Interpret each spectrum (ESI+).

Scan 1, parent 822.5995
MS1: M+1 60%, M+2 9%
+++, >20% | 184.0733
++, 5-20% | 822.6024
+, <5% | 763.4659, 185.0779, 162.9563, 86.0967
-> The ion is C47H85NO8P+. Class: Glycerophospholipids. tR 489 s. Energy setting: 22.5.
Fragment ions: 822.6024: C47H85NO8P+ (precursor) | 184.0733: C5H15NO4P+

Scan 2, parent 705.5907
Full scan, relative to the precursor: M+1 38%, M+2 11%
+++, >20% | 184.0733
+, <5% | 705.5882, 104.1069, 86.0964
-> The ion is C39H82N2O6P+. tR 484 s. Energy setting: 22.5.
Fragment ions: 705.5882: C39H82N2O6P+ (precursor) | 184.0733: C5H15NO4P+

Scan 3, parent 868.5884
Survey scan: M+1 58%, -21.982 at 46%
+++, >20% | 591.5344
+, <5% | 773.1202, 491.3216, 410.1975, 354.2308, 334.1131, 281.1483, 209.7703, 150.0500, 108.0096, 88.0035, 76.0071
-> [M+NH4]+ of PI 35:1, C44H83O13P (rule-based lipid annotation). tR 480 s. Energy setting: 22.5.
Fragment ions: 591.5344: C38H71O4+

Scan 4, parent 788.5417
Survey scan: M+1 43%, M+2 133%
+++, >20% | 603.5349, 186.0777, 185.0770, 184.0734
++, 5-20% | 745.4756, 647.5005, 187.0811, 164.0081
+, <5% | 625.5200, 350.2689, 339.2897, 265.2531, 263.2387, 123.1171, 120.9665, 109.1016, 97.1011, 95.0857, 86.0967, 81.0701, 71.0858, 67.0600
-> Lipid: PS 36:2 (C42H78NO10P, [M+H]+). tR 488 s. Energy setting: 22.5.
Fragment ions: 647.5005: C36H72O7P+ | 603.5349: C39H71O4+

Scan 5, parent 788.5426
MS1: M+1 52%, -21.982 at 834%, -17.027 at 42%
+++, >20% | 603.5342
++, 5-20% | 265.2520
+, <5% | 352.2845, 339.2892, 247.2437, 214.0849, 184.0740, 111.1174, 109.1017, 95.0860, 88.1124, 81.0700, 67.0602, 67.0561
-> The ion is C42H79NO10P+. Class: Glycerophospholipids. tR 479 s. Energy setting: 22.5.
Fragment ions: 603.5342: C39H71O4+ | 339.2892: C21H39O3+ | 265.2520: C18H33O+ | 184.0740: C5H15NO4P+ | 95.0860: C7H11+ | 88.1124: C5H14N+

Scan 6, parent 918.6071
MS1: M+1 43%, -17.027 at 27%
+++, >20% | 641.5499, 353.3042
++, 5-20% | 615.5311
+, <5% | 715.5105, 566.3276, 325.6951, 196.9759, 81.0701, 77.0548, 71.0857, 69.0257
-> Lipid: PI 39:4 (C48H85O13P, [M+NH4]+). tR 486 s. Energy setting: 22.5.
Fragment ions: 641.5499: C42H73O4+ | 615.5311: C40H71O4+ | 353.3042: C22H41O3+

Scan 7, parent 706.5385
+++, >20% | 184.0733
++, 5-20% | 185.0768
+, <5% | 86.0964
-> Likely formula C38H76NO8P ([M+H]+, ion C38H77NO8P+). Class: Glycerophospholipids. tR 481 s. Energy setting: 22.5.
Fragment ions: 184.0733: C5H15NO4P+

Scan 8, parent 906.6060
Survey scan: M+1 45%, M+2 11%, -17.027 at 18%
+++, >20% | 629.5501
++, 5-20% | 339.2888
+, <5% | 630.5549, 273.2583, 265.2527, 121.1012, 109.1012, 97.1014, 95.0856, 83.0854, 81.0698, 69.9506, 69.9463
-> Level 3: PI 38:3 | C47H85O13P | [M+NH4]+. Only the total of carbons and double bonds is known. tR 491 s. Energy setting: 22.5.
Fragment ions: 629.5501: C41H73O4+ | 339.2888: C21H39O3+

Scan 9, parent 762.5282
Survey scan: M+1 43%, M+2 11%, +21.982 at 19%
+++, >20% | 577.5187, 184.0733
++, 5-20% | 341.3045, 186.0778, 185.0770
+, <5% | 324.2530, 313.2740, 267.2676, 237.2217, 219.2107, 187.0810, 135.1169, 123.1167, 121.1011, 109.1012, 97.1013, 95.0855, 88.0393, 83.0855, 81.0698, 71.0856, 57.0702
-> PS 34:1, C40H76NO10P, [M+H]+; phosphatidylserine by its class-specific fragments. Only the total of carbons and double bonds is known. tR 491 s. Energy setting: 22.5.
Fragment ions: 577.5187: C37H69O4+ | 341.3045: C21H41O3+

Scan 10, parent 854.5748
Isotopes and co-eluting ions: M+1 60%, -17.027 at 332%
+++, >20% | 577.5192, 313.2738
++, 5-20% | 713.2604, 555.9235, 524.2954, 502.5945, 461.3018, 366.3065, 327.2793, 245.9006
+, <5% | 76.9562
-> phosphatidylinositol; PI 34:1; C43H81O13P; [M+NH4]+. tR 485 s. Energy setting: 22.5.
Fragment ions: 577.5192: C37H69O4+ | 524.2954: C24H47NO9P+ | 461.3018: C24H46O6P+ | 313.2738: C19H37O3+

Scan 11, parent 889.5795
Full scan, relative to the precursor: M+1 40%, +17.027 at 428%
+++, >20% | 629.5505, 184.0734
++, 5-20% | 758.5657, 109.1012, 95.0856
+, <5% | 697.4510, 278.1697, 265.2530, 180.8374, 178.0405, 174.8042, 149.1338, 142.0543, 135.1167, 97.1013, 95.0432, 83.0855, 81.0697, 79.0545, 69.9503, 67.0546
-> Likely formula C47H85O13P ([M+H]+, ion C47H86O13P+). Class: Glycerophospholipids. tR 485 s. Energy setting: 22.5.
Fragment ions: 629.5505: C41H73O4+ | 184.0734: C9H12O4+• | 109.1012: C8H13+ | 95.0856: C7H11+

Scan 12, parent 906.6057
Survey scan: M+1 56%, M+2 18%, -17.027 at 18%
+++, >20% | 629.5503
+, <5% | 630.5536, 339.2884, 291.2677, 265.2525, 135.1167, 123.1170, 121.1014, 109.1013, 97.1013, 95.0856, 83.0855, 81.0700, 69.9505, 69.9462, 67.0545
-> Level 3: PI 38:3 | C47H85O13P | [M+NH4]+. tR 482 s. Energy setting: 22.5.
Fragment ions: 629.5503: C41H73O4+

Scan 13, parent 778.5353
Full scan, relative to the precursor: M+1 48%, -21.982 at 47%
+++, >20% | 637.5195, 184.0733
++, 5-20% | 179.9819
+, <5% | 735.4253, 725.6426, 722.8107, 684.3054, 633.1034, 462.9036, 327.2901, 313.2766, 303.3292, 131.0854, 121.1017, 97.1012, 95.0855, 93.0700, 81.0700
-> The ion is C44H77NO8P+. tR 487 s. Energy setting: 22.5.
Fragment ions: 637.5195: C42H69O4+ | 184.0733: C5H15NO4P+

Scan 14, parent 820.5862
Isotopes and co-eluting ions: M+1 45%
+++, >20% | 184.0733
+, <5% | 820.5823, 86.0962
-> Likely formula C47H82NO8P ([M+H]+, ion C47H83NO8P+). Class: Glycerophospholipids. tR 482 s. Energy setting: 22.5.
Fragment ions: 820.5823: C47H83NO8P+ (precursor) | 184.0733: C5H15NO4P+

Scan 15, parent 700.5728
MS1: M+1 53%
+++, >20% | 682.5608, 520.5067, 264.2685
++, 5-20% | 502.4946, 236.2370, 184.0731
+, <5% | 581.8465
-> [M+H]+ of HexCer 18:1;O2/16:0, C40H77NO8 (rule-based lipid annotation). Double-bond positions are not determined. tR 485 s. Energy setting: 22.5.
Fragment ions: 682.5608: C40H76NO7+ (loss of H2O) | 520.5067: C34H66NO2+ | 264.2685: C18H34N+ | 236.2370: C16H30N+

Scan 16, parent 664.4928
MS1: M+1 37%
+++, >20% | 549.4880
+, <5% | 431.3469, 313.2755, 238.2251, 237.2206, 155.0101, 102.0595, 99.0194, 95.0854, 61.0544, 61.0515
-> The ion is C35H71NO8P+. Class: Glycerophospholipids. tR 487 s. Energy setting: 22.5.

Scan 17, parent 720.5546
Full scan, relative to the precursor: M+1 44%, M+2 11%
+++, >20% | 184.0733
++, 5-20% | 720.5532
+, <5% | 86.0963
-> The ion is C39H79NO8P+. Class: Glycerophospholipids. tR 481 s. Energy setting: 22.5.
Fragment ions: 720.5532: C39H79NO8P+ (precursor) | 184.0733: C5H15NO4P+

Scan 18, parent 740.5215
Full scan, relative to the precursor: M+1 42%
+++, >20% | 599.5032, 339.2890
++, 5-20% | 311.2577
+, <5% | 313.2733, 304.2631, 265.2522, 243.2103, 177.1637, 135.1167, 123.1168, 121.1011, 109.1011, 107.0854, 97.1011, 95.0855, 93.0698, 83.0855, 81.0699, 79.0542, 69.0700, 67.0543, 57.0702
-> phosphatidylethanolamine; PE 36:4; C41H74NO8P; [M+H]+. tR 480 s. Energy setting: 22.5.
Fragment ions: 599.5032: C39H67O4+ | 339.2890: C21H39O3+ | 311.2577: C19H35O3+ | 177.1637: C13H21+ | 121.1011: C9H13+ | 95.0855: C7H11+

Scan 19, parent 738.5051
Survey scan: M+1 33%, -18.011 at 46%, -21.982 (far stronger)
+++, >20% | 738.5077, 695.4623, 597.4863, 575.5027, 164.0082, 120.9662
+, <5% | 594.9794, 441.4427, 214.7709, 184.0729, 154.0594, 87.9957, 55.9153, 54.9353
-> Likely formula C39H74NO8P ([M+Na]+, ion C39H74NNaO8P+). Class: Glycerophospholipids. tR 488 s. Energy setting: 22.5.
Fragment ions: 738.5077: C39H74NNaO8P+ (precursor) | 695.4623: C37H69NaO8P+ (loss of C2H5N) | 164.0082: C2H8NNaO4P+

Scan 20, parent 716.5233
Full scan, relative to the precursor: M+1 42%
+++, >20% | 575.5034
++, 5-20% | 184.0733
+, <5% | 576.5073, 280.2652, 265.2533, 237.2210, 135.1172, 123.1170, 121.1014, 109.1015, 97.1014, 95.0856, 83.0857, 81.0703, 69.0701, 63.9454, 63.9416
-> The ion is C39H75NO8P+. Class: Glycerophospholipids. tR 484 s. Energy setting: 22.5.
Fragment ions: 575.5034: C37H67O4+ | 184.0733: C5H15NO4P+

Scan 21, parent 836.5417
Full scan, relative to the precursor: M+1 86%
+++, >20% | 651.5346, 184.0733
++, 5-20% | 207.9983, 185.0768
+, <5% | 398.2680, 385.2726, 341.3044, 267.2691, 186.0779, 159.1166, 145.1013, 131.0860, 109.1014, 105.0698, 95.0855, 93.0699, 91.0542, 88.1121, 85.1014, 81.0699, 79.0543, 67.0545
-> Level 3: PS 40:6 | C46H78NO10P | [M+H]+. tR 481 s. Energy setting: 22.5.
Fragment ions: 95.0855: C7H11+ | 88.1121: C5H14N+

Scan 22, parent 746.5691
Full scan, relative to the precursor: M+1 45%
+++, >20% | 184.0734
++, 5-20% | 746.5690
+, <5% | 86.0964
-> [M+H]+ of PC 33:1, C41H80NO8P. tR 480 s. Energy setting: 22.5.
Fragment ions: 746.5690: C41H81NO8P+ (precursor) | 184.0734: C5H15NO4P+

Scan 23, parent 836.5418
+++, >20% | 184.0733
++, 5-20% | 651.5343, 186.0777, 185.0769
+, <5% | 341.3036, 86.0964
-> Likely formula C46H78NO10P ([M+H]+, ion C46H79NO10P+). Class: Glycerophospholipids. tR 490 s. Energy setting: 22.5.
Fragment ions: 184.0733: C5H15NO4P+

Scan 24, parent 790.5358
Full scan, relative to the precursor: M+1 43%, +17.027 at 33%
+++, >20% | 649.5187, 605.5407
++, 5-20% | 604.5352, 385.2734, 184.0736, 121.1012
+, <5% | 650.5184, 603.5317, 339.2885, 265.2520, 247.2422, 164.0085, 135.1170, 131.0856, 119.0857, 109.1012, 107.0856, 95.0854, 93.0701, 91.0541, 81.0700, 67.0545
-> The ion is C45H77NO8P+. Class: Glycerophospholipids. tR 488 s. Energy setting: 22.5.
Fragment ions: 649.5187: C43H69O4+ | 603.5317: C39H71O4+ | 184.0736: C5H15NO4P+ | 121.1012: C9H13+

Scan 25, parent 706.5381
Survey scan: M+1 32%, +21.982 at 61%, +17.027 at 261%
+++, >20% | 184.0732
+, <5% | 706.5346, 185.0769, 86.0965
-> Likely formula C38H76NO8P ([M+H]+, ion C38H77NO8P+). tR 491 s. Energy setting: 22.5.
Fragment ions: 706.5346: C38H77NO8P+ (precursor) | 184.0732: C5H15NO4P+

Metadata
Source: Homo sapiens
MS platform: Thermo Q Exactive Orbitrap
Study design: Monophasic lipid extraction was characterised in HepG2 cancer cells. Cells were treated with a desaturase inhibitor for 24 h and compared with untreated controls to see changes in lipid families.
Run details: method: Reversed phase; Acquity CSH C18 (100 x 2.1mm, 1.7um); material: HepG2 cells; time: 24 h; treatment: desaturase inhibitor; strain: HepG2
Title: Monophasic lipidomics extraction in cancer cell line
